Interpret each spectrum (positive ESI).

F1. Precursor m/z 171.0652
over 10%	171.065 [precursor],115.039 [C5H7O3+ (loss of C3H4O)],72.081,57.034 [C3H5O+ (loss of C5H6O3)]
up to 10%	153.054 [C8H9O3+ (loss of H2O)],148.019,129.054,111.044 [C6H7O2+ (loss of C2H4O2)],97.007,86.096,72.045,56.965
What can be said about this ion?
C8H11O4+; most likely C8H10O4 as [M+H]+. No structure assigned. RT 31 s.

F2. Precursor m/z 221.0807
over 10%	221.080 [precursor],193.085 [C11H13O3+ (loss of CO)],191.070 [C11H11O3+ (loss of CH2O)],189.053,175.075 [C11H11O2+ (loss of CH2O2)],161.060 [C10H9O2+ (loss of C2H4O2)],147.044 [C9H7O2+ (loss of C3H6O2)],143.049 [C10H7O+ (loss of C2H6O3)],137.060 [C8H9O2+ (loss of C4H4O2)],131.049 [C9H7O+ (loss of C3H6O3)]
up to 10%	203.069,163.075 [C10H11O2+ (loss of C2H2O2)],160.052,147.081 [C10H11O+ (loss of C2H2O3)],133.064 [C9H9O+ (loss of C3H4O3)],115.054 [C9H7+ (loss of C3H6O4)],90.977
What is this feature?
Composition C12H13O4+; not identified further. RT 86 s.

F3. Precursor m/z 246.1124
over 10%	246.112 [precursor],122.060 [C7H8NO+ (loss of C7H8O2)],86.097
up to 10%	231.089,140.070 [C7H10NO2+ (loss of C7H6O)],106.862,87.100
Best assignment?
Composition C14H16NO3+; not identified further. RT 131 s.

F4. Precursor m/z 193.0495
over 10%	193.049 [precursor],165.055 [C9H9O3+ (loss of CO)]
up to 10%	178.027 [C9H6O4+•],175.111,175.075,175.038 [C10H7O3+ (loss of H2O)],165.091,151.074,147.080,147.044 [C9H7O2+ (loss of CH2O2)],137.060 [C8H9O2+ (loss of C2O2)],135.080,133.101,133.065,131.086,120.855,119.086,109.065 [C7H9O+ (loss of C3O3)],105.070 [C8H9+ (loss of C2O4)],91.054 [C7H7+ (loss of C3H2O4)],84.960,69.034 [C4H5O+ (loss of C6H4O3)],59.050
What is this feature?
Composition C10H9O4+; not identified further. RT 134 s.
Ranked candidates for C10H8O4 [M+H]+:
[2-hydroxy-5-(3-oxoprop-1-enyl)phenyl] formate, O=CC=Cc1ccc(O)c(OC=O)c1 (0.16)
3-(4,5-dimethylfuran-3-yl)furan-2,5-dione, Cc1occ(C2=CC(=O)OC2=O)c1C (0.07)
something else (0.77)

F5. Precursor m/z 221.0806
over 10%	221.080 [precursor],203.069 [C12H11O3+ (loss of H2O)],193.086 [C11H13O3+ (loss of CO)],191.070 [C11H11O3+ (loss of CH2O)],189.054 [C11H9O3+ (loss of CH4O)],179.070 [C10H11O3+ (loss of C2H2O)],177.055 [C10H9O3+ (loss of C2H4O)],175.075 [C11H11O2+ (loss of CH2O2)],161.060 [C10H9O2+ (loss of C2H4O2)],147.044 [C9H7O2+ (loss of C3H6O2)],145.064 [C10H9O+ (loss of C2H4O3)],143.049 [C10H7O+ (loss of C2H6O3)],137.060 [C8H9O2+ (loss of C4H4O2)],117.070 [C9H9+ (loss of C3H4O4)],97.028 [C5H5O2+ (loss of C7H8O2)]
up to 10%	175.111,171.045,161.132,157.064,151.075 [C9H11O2+ (loss of C3H2O2)],151.038 [C8H7O3+ (loss of C4H6O)],133.065 [C9H9O+ (loss of C3H4O3)],119.086 [C9H11+ (loss of C3H2O4)],115.054 [C9H7+ (loss of C3H6O4)],90.977
What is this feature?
Composition C12H13O4+; not identified further. RT 137 s.

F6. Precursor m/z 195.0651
over 10%	195.066 [precursor],177.090,177.054 [C10H9O3+ (loss of H2O)],167.107,167.070 [C9H11O3+ (loss of CO)],163.039 [C9H7O3+ (loss of CH4O)],149.096,149.060 [C9H9O2+ (loss of CH2O2)],139.075 [C8H11O2+ (loss of C2O2)],136.047,135.081,135.044 [C8H7O2+ (loss of C2H4O2)],127.039 [C6H7O3+ (loss of C4H4O)],121.101,121.065 [C8H9O+ (loss of C2H2O3)],111.044 [C6H7O2+ (loss of C4H4O2)],107.086 [C8H11+ (loss of C2O4)],107.049 [C7H7O+ (loss of C3H4O3)],105.070 [C8H9+ (loss of C2H2O4)],95.085 [C7H11+ (loss of C3O4)],95.049 [C6H7O+ (loss of C4H4O3)],93.070 [C7H9+ (loss of C3H2O4)],91.054 [C7H7+ (loss of C3H4O4)],58.066
up to 10%	106.074,97.065 [C6H9O+ (loss of C4H2O3)],81.070 [C6H9+ (loss of C4H2O4)],55.018 [C3H3O+ (loss of C7H8O3)]
What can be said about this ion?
Composition C10H11O4+; not identified further. RT 139 s.

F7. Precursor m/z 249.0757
over 10%	249.076 [precursor],191.070 [C11H11O3+ (loss of C2H2O2)],151.039 [C8H7O3+ (loss of C5H6O2)]
up to 10%	203.070 [C12H11O3+ (loss of CH2O2)],176.047,175.076,163.075 [C10H11O2+ (loss of C3H2O3)],137.060,131.049 [C9H7O+ (loss of C4H6O4)],117.070
Best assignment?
C13H13O5+; most likely C13H12O5 as [M+H]+. No structure assigned. RT 142 s.

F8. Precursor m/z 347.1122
over 10%	347.110 [precursor],329.102 [C18H17O6+ (loss of H2O)],301.073,299.092 [C17H15O5+ (loss of CH4O2)],193.050 [C10H9O4+ (loss of C8H10O3)],181.049 [C9H9O4+ (loss of C9H10O3)],151.076 [C9H11O2+ (loss of C9H8O5)],151.039 [C8H7O3+ (loss of C10H12O4)],150.068 [C9H10O2+•],149.060 [C9H9O2+ (loss of C9H10O5)],147.044 [C9H7O2+],137.060 [C8H9O2+],121.065 [C8H9O+]
up to 10%	317.101,241.085 [C15H13O3+ (loss of C3H6O4)],213.091 [C14H13O2+ (loss of C4H6O5)],190.159,181.067,162.068,135.044 [C8H7O2+],119.049 [C8H7O+],91.054 [C7H7+]
Identity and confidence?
Composition C18H19O7+; not identified further. RT 155 s.
Ranked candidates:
guaiacylglycerol-beta-vanillic acid ether, COc1cc(C(O)C(CO)Oc2ccc(C(=O)O)cc2OC)ccc1O as [M+H-H2O]+ (0.27)
COc1cc(C2Oc3cc(C=O)cc(OC)c3OC2CO)ccc1O as [M+H]+ (0.05)
COc1cc(C2Oc3c(OC)cc(C(=O)O)cc3C2CO)ccc1O as [M+H]+ (0.05)
something else (0.63)

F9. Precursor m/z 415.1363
over 10%	415.137 [precursor],133.086,89.060 [C4H9O2+]
up to 10%	394.307,385.126 [C19H22NaO7+ (loss of CH2O)],352.716,234.961,177.111 [C8H17O4+],95.011,93.035,91.049,87.044 [C4H7O2+],70.974 [NaO3+],67.073,65.055
Best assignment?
Composition C20H24NaO8+; not identified further. Another ion of the same compound would help confirm this. RT 156 s.

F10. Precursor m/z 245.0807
over 10%	245.081 [precursor],227.070 [C14H11O3+ (loss of H2O)],199.075 [C13H11O2+ (loss of CH2O2)],181.065 [C13H9O+ (loss of CH2O2 + H2O)],136.052 [C8H8O2+•],135.044 [C8H7O2+ (loss of C6H6O2)],107.049 [C7H7O+ (loss of C7H6O3)]
up to 10%	209.060 [C14H9O2+ (loss of 2 H2O)],199.112,185.060 [C12H9O2+ (loss of C2H4O2)],171.080 [C12H11O+ (loss of C2H2O3)],161.060 [C10H9O2+ (loss of C4H4O2)],157.065 [C11H9O+ (loss of C3H4O3)],153.070 [C12H9+ (loss of C2H4O4)],137.060 [C8H9O2+ (loss of C6H4O2)],123.044 [C7H7O2+ (loss of C7H6O2)],121.028 [C7H5O2+ (loss of C7H8O2)],111.044 [C6H7O2+ (loss of C8H6O2)],109.028 [C6H5O2+ (loss of C8H8O2)],86.096
What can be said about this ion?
piceatannol, C14H12O4, [M+H]+, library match (level 2). SMILES Oc1cc(O)cc(C=Cc2ccc(O)c(O)c2)c1. RT 159 s.

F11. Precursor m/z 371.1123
over 10%	371.107,177.054 [C10H9O3+ (loss of C10H10O4)],151.039 [C8H7O3+]
up to 10%	353.101,341.100,323.092 [C19H15O5+ (loss of CH4O2)],321.075,309.077 [C18H13O5+ (loss of C2H6O2)],297.113,293.080,291.065 [C18H11O4+ (loss of C2H8O3)],265.085 [C17H13O3+ (loss of C3H6O4)],237.091 [C16H13O2+ (loss of C4H6O5)],219.065 [C12H11O4+ (loss of C8H8O3)],203.071 [C12H11O3+ (loss of C8H8O4)],201.055 [C12H9O3+ (loss of C8H10O4)],189.055,179.034,171.043,161.060,145.028,137.060 [C8H9O2+]
Best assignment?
Composition C20H19O7+; not identified further. RT 162 s.

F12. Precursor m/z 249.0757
over 10%	249.075 [precursor],231.067,219.065 [C12H11O4+ (loss of CH2O)],203.106,203.070 [C12H11O3+ (loss of CH2O2)],199.039 [C12H7O3+ (loss of CH6O2)],191.070 [C11H11O3+ (loss of C2H2O2)],189.091,187.076 [C12H11O2+ (loss of CH2O3)],175.075 [C11H11O2+ (loss of C2H2O3)],171.044 [C11H7O2+ (loss of C2H6O3)],159.044 [C10H7O2+ (loss of C3H6O3)],151.039 [C8H7O3+ (loss of C5H6O2)],143.049 [C10H7O+ (loss of C3H6O4)],137.060 [C8H9O2+ (loss of C5H4O3)]
up to 10%	231.101,189.054 [C11H9O3+ (loss of C2H4O2)],187.040 [C11H7O3+ (loss of C2H6O2)],175.112,161.060 [C10H9O2+ (loss of C3H4O3)],160.052,149.096 [C10H13O+ (loss of C3O4)],145.065 [C10H9O+ (loss of C3H4O4)],131.086,131.049 [C9H7O+ (loss of C4H6O4)],117.070 [C9H9+ (loss of C4H4O5)],115.054 [C9H7+ (loss of C4H6O5)],105.070 [C8H9+ (loss of C5H4O5)]
Best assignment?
C13H13O5+; most likely C13H12O5 as [M+H]+. No structure assigned. RT 165 s.

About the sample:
Source given for the study: environmental samples
Instrument: Q Exactive
Method: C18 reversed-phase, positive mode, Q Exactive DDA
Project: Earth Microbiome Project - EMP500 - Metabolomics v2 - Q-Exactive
